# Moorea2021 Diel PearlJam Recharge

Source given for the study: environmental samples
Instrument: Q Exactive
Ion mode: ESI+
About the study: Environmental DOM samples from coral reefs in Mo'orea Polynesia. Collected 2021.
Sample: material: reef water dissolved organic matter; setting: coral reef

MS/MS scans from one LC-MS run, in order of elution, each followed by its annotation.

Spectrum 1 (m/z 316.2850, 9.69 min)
81.0699 : 9% (C6H9+)
83.0859 : 4%
85.1015 : 6% (C6H13+)
88.0759 : 100% (C4H10NO+)
93.0701 : 4%
95.0855 : 11% (C7H11+)
98.0966 : 14% (C6H12N+)
106.0864 : 79% (C4H12NO2+)
107.0860 : 9% (C8H11+)
109.1015 : 9% (C8H13+)
111.0809 : 4%
121.1012 : 6% (C9H13+)
123.1171 : 5% (C9H15+)
126.0914 : 19% (C7H12NO+)
135.1166 : 4% (C10H15+)
207.0808 : 8%
239.1066 : 7%
255.2322 : 40% (C16H31O2+)
281.2452 : 4%
298.1873 : 6%
298.3105 : 4%
299.1671 : 8%
Annotation: C18H38NO3+; most likely C18H37NO3 as [M+H]+. No structure assigned. Likely class: Fatty Acyls.
Ranked candidates: N,N-bis(2-hydroxyethyl)tetradecanamide, CCCCCCCCCCCCCC(=O)N(CCO)CCO as [M+H]+ 0.42; CCCCCCCCCCCCCC(=O)OCC=CCO as [M+NH4]+ (in silico) 0.03; something else 0.55

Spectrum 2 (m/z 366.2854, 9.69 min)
81.0702 : 3%
89.0599 : 100% (C4H9O2+)
93.0701 : 5% (C7H9+)
95.0856 : 6% (C7H11+)
101.0962 : 4%
109.1013 : 20% (C8H13+)
119.0856 : 6% (C9H11+)
121.1014 : 4% (C9H13+)
137.0963 : 12% (C9H13O+)
139.1120 : 13% (C9H15O+)
145.1225 : 86% (C8H17O2+)
149.0600 : 2%
154.1228 : 4% (C9H16NO+)
155.1069 : 24% (C9H15O2+)
157.1228 : 4%
172.1334 : 23% (C9H18NO2+)
173.1175 : 27% (C9H17O3+)
183.1379 : 3%
187.1333 : 11% (C10H19O3+)
199.1328 : 8% (C11H19O3+)
245.1752 : 23%
299.2221 : 4%
Annotation: Ion formula C18H40NO6+; adduct and structure open.

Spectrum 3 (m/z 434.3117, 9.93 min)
85.0650 : 4%
97.1013 : 7% (C7H13+)
103.0756 : 4%
107.0856 : 16% (C8H11+)
109.1013 : 5% (C8H13+)
125.0963 : 29% (C8H13O+)
143.1068 : 95% (C8H15O2+)
199.1330 : 100% (C11H19O3+)
275.1859 : 4%
Annotation: Ion formula C22H44NO7+; adduct and structure open.

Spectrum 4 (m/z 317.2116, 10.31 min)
81.0700 : 13% (C6H9+)
93.0700 : 9% (C7H9+)
95.0858 : 14% (C7H11+)
105.0699 : 5% (C8H9+)
107.0855 : 8% (C8H11+)
109.1016 : 12% (C8H13+)
119.0858 : 7% (C9H11+)
121.1012 : 6% (C9H13+)
133.1014 : 6% (C10H13+)
137.0598 : 5% (C8H9O2+)
149.0966 : 7% (C10H13O+)
157.1016 : 10% (C12H13+)
159.1172 : 6% (C12H15+)
161.1318 : 6% (C12H17+)
175.1122 : 6% (C12H15O+)
256.2637 : 19%
257.1898 : 7% (C18H25O+)
271.2063 : 11% (C19H27O+)
285.1498 : 6%
299.1683 : 5%
299.2003 : 30% (C20H27O2+)
317.2110 : 100% (precursor)
Annotation: Ion formula C20H29O3+; adduct and structure open.

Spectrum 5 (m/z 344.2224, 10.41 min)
81.0701 : 2%
91.0543 : 3%
93.0700 : 2%
95.0856 : 3%
96.0808 : 32% (C6H10N+)
98.0965 : 6% (C6H12N+)
109.1013 : 8% (C8H13+)
114.0915 : 12% (C6H12NO+)
119.0857 : 7% (C9H11+)
126.0914 : 10% (C7H12NO+)
137.0962 : 68% (C9H13O+)
222.1853 : 3%
232.1699 : 3%
250.1803 : 100% (C15H24NO2+)
344.2237 : 2% (precursor)
Annotation: Ion formula C21H30NO3+; adduct and structure open.

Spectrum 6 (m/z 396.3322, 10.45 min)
81.0701 : 5% (C6H9+)
83.0857 : 3%
85.1013 : 19% (C6H13+)
89.0599 : 100% (C4H9O2+)
95.0857 : 4%
99.1171 : 3%
117.0912 : 2%
123.1171 : 4%
133.0860 : 62% (C6H13O3+)
149.0601 : 3%
151.0970 : 5% (C6H15O4+)
154.1228 : 3%
177.1124 : 11% (C8H17O4+)
186.1492 : 6% (C10H20NO2+)
195.1221 : 3%
229.2161 : 6%
233.0788 : 2%
239.1492 : 40% (C10H23O6+)
249.0546 : 5%
267.0655 : 7%
273.2417 : 3%
379.3055 : 34% (C20H43O6+)
Annotation: C20H46NO6+; most likely C20H42O6 as [M+NH4]+. No structure assigned.
Ranked candidates for C20H42O6 [M+NH4]+: 2-[2-[2-[2-(2-decoxyethoxy)ethoxy]ethoxy]ethoxy]ethanol, CCCCCCCCCCOCCOCCOCCOCCOCCO 0.52; CCCCC(C)CCCCOCCOCCOCCOCCOCCO 0.06; CCCCCCC(C)CCOCCOCCOCCOCCOCCO 0.05; CC(C)CCCCCCCOCCOCCOCCOCCOCCO 0.04; CCCCCC(C)CCCOCCOCCOCCOCCOCCO 0.04; something else 0.29

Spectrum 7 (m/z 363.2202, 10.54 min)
77.0059 : 3%
85.1014 : 31% (C6H13+)
99.1170 : 3%
105.0006 : 100% (C3H5O2S+)
123.0112 : 3%
177.0218 : 24% (C6H9O4S+)
195.0324 : 4% (C6H11O5S+)
241.2169 : 3%
251.0708 : 2%
Annotation: C18H35O5S+; most likely C18H34O5S as [M+H]+. No structure assigned. Likely class: Carboxylic acids and derivatives.
Ranked candidates for C18H34O5S [M+H]+: CCCCCCCCCCCCOC(=O)CCS(=O)CCC(=O)O (in silico) 0.12; something else 0.88

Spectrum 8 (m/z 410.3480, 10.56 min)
81.0700 : 17% (C6H9+)
85.1014 : 32% (C6H13+)
89.0598 : 100%
95.0496 : 13% (C6H7O+)
95.0856 : 18% (C7H11+)
96.0809 : 66%
97.0648 : 12% (C6H9O+)
97.1013 : 13% (C7H13+)
98.0965 : 14%
114.0916 : 29%
115.0755 : 13% (C6H11O2+)
126.0913 : 25%
133.0861 : 61%
149.0232 : 14%
149.0601 : 12%
177.1120 : 12%
208.1334 : 63%
239.1490 : 43% (C10H23O6+)
250.2177 : 34%
268.2272 : 93%
378.2645 : 25%
393.3223 : 47% (C21H45O6+)
Annotation: Ion formula C21H48NO6+; adduct and structure open.

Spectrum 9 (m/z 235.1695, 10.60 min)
81.0703 : 11% (C6H9+)
93.0701 : 15% (C7H9+)
95.0857 : 19% (C7H11+)
105.0700 : 14% (C8H9+)
107.0857 : 19% (C8H11+)
109.1013 : 14% (C8H13+)
119.0854 : 20% (C9H11+)
121.1016 : 15% (C9H13+)
123.0805 : 13% (C8H11O+)
133.1013 : 19% (C10H13+)
147.1168 : 13% (C11H15+)
159.1175 : 20% (C12H15+)
161.1329 : 11% (C12H17+)
173.0809 : 11%
175.1487 : 17% (C13H19+)
179.1073 : 20% (C11H15O2+)
189.1284 : 11% (C13H17O+)
189.1641 : 13% (C14H21+)
199.1480 : 10% (C15H19+)
217.1597 : 16% (C15H21O+)
218.1113 : 9%
235.1692 : 100% (precursor)
Annotation: Ion formula C15H23O2+; adduct and structure open.

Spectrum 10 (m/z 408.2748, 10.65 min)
81.0702 : 7% (C6H9+)
85.0650 : 6% (C5H9O+)
87.0442 : 6% (C4H7O2+)
93.0700 : 5% (C7H9+)
95.0857 : 8% (C7H11+)
97.1012 : 9% (C7H13+)
107.0855 : 15% (C8H11+)
109.1014 : 8% (C8H13+)
111.0440 : 4%
121.1015 : 6% (C9H13+)
125.0962 : 28% (C8H13O+)
135.1175 : 4%
143.1068 : 100% (C8H15O2+)
153.1277 : 5% (C10H17O+)
173.1176 : 4% (C9H17O3+)
175.1487 : 5% (C13H19+)
207.1747 : 4%
235.1693 : 12% (C15H23O2+)
241.2161 : 9% (C15H29O2+)
267.1958 : 61% (C16H27O3+)
312.2552 : 6%
313.7135 : 4%
Annotation: Ion formula C23H38NO5+; adduct and structure open.

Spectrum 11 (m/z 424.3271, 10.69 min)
85.1014 : 34% (C6H13+)
87.0442 : 20% (C4H7O2+)
89.0599 : 79% (C4H9O2+)
97.1014 : 5% (C7H13+)
99.1170 : 5% (C7H15+)
103.0391 : 100% (C4H7O3+)
103.0754 : 73% (C5H11O2+)
121.0861 : 18% (C5H13O3+)
131.0704 : 15% (C6H11O3+)
133.0860 : 53% (C6H13O3+)
147.0654 : 12% (C6H11O4+)
147.1017 : 9% (C7H15O3+)
151.0968 : 5% (C6H15O4+)
163.0967 : 5% (C7H15O4+)
177.1123 : 7% (C8H17O4+)
207.1229 : 24% (C9H19O5+)
235.1179 : 14%
239.1491 : 18% (C10H23O6+)
243.2318 : 7% (C15H31O2+)
253.1285 : 21% (C10H21O7+)
407.2977 : 9%
407.3381 : 18%
Annotation: C21H46NO7+; most likely C21H42O7 as [M+NH4]+. No structure assigned.
Ranked candidates for C21H42O7 [M+NH4]+: CCCCCCCCCCCOCCOCCOCCOCCOCC(=O)O 0.50; something else 0.50

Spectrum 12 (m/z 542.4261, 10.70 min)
83.0857 : 2% (C6H11+)
85.1013 : 20% (C6H13+)
87.0441 : 5% (C4H7O2+)
89.0599 : 100% (C4H9O2+)
99.1169 : 4% (C7H15+)
117.0910 : 4% (C6H13O2+)
131.0708 : 2% (C6H11O3+)
133.0861 : 62% (C6H13O3+)
155.1798 : 2% (C11H23+)
177.1124 : 18% (C8H17O4+)
221.1385 : 3% (C10H21O5+)
239.1478 : 2%
243.2323 : 4% (C15H31O2+)
283.1760 : 3% (C12H27O7+)
287.2599 : 4%
371.2271 : 10% (C16H35O9+)
525.4015 : 9% (C27H57O9+)
Annotation: Level 3: related to the [M+NH4]+ ion of Polidocanol, CCCCCCCCCCCCOCCOCCOCCOCCOCCOCCOCCOCCOCCO, with -C3H6O (-58.0419 Da). 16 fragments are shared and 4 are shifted. Ion C27H60NO9+, neutral C27H56O9. The link is tentative.

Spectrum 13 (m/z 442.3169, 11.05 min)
81.0702 : 5% (C6H9+)
85.1012 : 13% (C6H13+)
87.0441 : 7% (C4H7O2+)
93.0698 : 7% (C7H9+)
95.0854 : 7% (C7H11+)
107.0858 : 4% (C8H11+)
109.1013 : 6% (C8H13+)
117.0547 : 100% (C5H9O3+)
119.0857 : 5% (C9H11+)
121.0650 : 12% (C8H9O+)
133.1011 : 5% (C10H13+)
135.1167 : 5% (C10H15+)
165.0910 : 9% (C10H13O2+)
221.1165 : 5% (C13H17O3+)
229.1800 : 6% (C13H25O3+)
242.1751 : 4% (C13H24NO3+)
247.2056 : 5% (C17H27O+)
291.2317 : 9% (C19H31O2+)
299.1500 : 21% (C15H23O6+)
313.6733 : 8%
399.9346 : 5%
424.3934 : 4%
Annotation: Ion formula C24H44NO6+; adduct and structure open.

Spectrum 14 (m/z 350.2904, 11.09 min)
85.1014 : 7% (C6H13+)
87.0442 : 7% (C4H7O2+)
89.0599 : 13%
103.0394 : 3%
103.0754 : 4% (C5H11O2+)
107.0705 : 5% (C4H11O3+)
117.0547 : 100% (C5H9O3+)
119.0707 : 4% (C5H11O3+)
133.0864 : 3%
147.0655 : 2%
151.0967 : 11% (C6H15O4+)
179.0917 : 23% (C7H15O5+)
333.2646 : 4% (C18H37O5+)
Annotation: C18H40NO5+; most likely C18H36O5 as [M+NH4]+. No structure assigned.
Ranked candidates for C18H36O5 [M+NH4]+: CCCCCCCCCCCOCCOCCOCC(=O)OC (in silico) 0.08; CCCCCCCCCCCOCCOCCOCCOC=O (in silico) 0.04; something else 0.88

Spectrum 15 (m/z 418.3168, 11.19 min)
79.0544 : 8% (C6H7+)
85.0650 : 70% (C5H9O+)
93.0700 : 32% (C7H9+)
97.1016 : 4% (C7H13+)
107.0856 : 29% (C8H11+)
109.0650 : 9% (C7H9O+)
109.1011 : 5% (C8H13+)
111.0807 : 8% (C7H11O+)
111.1167 : 23% (C8H15+)
117.0698 : 4% (C9H9+)
125.0962 : 8% (C8H13O+)
129.0541 : 4% (C6H9O3+)
129.1278 : 17% (C8H17O+)
135.0806 : 30% (C9H11O+)
153.0911 : 100% (C9H13O2+)
170.1182 : 13% (C9H16NO2+)
171.1021 : 4% (C9H15O3+)
185.1168 : 7% (C10H17O3+)
199.1691 : 9% (C12H23O2+)
217.1795 : 5% (C12H25O3+)
229.1802 : 5% (C13H25O3+)
313.6789 : 7%
Annotation: C22H44NO6+; most likely C22H40O6 as [M+NH4]+. No structure assigned.

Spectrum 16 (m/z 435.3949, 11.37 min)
89.0597 : 17%
95.0857 : 6% (C7H11+)
109.1012 : 10% (C8H13+)
133.0864 : 10%
137.1323 : 3%
154.1228 : 100% (C9H16NO+)
160.2018 : 4%
171.1493 : 60% (C9H19N2O+)
239.1501 : 6%
263.2339 : 4%
418.3659 : 4%
Annotation: Ion formula C27H51N2O2+; adduct and structure open.
